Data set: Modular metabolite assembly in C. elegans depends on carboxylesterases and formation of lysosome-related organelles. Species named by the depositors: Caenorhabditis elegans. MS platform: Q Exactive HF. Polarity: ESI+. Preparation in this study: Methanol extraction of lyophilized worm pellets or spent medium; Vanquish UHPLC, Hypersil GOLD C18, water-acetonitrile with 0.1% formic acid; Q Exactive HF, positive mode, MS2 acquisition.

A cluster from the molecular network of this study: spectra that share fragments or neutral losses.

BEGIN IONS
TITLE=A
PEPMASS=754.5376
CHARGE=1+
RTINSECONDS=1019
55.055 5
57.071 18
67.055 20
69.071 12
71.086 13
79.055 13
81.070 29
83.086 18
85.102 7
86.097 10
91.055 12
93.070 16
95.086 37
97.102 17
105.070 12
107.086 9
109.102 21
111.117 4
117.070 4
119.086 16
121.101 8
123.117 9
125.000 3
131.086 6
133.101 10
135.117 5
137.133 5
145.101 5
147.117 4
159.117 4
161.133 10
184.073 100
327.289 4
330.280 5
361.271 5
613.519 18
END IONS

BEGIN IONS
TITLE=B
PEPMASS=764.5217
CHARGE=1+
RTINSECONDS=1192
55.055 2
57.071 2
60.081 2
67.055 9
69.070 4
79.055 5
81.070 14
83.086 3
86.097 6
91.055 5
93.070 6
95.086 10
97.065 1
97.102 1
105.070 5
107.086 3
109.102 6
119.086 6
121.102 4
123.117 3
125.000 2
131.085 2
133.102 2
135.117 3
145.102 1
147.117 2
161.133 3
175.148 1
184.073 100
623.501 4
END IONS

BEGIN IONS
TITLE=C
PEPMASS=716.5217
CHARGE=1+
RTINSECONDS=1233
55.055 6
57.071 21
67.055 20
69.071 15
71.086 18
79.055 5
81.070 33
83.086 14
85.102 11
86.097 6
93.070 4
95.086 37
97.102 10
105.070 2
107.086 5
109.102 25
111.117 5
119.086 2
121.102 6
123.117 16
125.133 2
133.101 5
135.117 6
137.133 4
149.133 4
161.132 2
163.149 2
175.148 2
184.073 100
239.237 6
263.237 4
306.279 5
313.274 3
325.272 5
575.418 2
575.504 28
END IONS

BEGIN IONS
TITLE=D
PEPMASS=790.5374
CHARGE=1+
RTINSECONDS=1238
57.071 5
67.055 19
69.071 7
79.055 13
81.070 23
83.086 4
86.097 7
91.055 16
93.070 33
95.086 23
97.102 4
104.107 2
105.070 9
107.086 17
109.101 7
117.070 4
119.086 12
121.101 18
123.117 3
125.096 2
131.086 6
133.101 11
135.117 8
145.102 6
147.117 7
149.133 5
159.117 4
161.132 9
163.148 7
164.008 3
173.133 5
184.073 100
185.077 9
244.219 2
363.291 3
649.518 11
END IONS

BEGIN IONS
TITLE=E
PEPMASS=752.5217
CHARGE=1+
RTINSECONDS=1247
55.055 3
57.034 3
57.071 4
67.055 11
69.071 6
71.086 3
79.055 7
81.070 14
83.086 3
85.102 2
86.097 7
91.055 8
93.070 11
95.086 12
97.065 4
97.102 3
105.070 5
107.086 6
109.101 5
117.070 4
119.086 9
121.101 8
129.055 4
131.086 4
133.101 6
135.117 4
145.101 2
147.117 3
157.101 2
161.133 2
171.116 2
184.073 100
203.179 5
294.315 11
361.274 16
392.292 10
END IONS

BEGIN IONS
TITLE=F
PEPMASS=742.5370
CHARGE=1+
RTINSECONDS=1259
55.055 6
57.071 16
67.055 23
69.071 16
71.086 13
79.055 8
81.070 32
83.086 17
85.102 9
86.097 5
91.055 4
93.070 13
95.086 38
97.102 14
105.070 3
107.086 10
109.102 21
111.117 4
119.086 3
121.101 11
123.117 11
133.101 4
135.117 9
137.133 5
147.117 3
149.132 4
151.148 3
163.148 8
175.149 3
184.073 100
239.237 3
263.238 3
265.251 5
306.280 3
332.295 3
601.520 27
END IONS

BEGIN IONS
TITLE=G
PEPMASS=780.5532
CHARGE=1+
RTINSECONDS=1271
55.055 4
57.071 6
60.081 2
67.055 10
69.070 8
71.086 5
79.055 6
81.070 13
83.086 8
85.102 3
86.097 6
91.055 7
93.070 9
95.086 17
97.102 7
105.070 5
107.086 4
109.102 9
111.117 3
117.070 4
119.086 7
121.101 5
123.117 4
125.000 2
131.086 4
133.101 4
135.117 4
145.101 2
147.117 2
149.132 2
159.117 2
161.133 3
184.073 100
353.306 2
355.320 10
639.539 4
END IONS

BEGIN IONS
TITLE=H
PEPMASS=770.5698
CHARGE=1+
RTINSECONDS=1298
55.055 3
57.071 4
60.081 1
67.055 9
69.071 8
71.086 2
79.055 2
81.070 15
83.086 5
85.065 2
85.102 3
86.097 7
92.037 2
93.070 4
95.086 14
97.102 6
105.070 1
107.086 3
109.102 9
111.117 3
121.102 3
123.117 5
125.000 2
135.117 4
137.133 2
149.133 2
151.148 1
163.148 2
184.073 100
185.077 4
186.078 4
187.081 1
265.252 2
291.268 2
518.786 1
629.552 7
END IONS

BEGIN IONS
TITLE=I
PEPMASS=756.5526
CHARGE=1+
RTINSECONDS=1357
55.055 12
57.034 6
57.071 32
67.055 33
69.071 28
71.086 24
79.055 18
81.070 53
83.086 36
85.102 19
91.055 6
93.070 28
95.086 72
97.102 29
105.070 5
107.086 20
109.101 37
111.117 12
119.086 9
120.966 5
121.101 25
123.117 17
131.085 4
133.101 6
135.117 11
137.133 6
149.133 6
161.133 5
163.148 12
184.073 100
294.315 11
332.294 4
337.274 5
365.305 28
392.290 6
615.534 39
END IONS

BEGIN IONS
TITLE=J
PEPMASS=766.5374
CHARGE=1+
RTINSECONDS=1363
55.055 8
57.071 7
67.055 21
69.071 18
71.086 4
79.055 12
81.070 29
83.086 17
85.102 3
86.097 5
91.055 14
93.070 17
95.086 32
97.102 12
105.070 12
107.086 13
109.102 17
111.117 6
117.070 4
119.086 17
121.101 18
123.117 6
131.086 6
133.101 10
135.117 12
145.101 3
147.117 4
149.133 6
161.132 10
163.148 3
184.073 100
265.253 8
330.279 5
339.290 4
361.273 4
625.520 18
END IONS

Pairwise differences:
G = A +C2H2 (26.016)
G = J +CH2 (14.016)
G = B +CH4 (16.031)
G = F +C3H2 (38.016)
G = E +C2H4 (28.032)
D = J +C2 (24.000)
H = B +H6 (6.048)
I = F +CH2 (14.016)
F = C +C2H2 (26.015)

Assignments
G: [M+H]+ of PC 36:5, C44H78NO8P (rule-based lipid annotation).
A: The ion is C42H77NO8P+. Likely class: Glycerophospholipids.
J: The ion is C43H77NO8P+. Likely class: Glycerophospholipids.
B: The ion is C43H75NO8P+. Likely class: Glycerophospholipids.
F: The ion is C41H77NO8P+. Likely class: Glycerophospholipids.
E: Fragments: 361.274 C23H37O3+, 184.073 C5H15NO4P+, 95.086 C7H11+, 81.070 C6H9+. Lipid: PC 34:5 (C42H74NO8P, [M+H]+). Sum composition; the individual chains are not resolved.
D: The ion is C45H77NO8P+. Likely class: Glycerophospholipids.
H: The ion is C43H81NO8P+. Likely class: Glycerophospholipids.
I: The ion is C42H79NO8P+. Likely class: Glycerophospholipids.
C: The ion is C39H75NO8P+. Likely class: Glycerophospholipids.
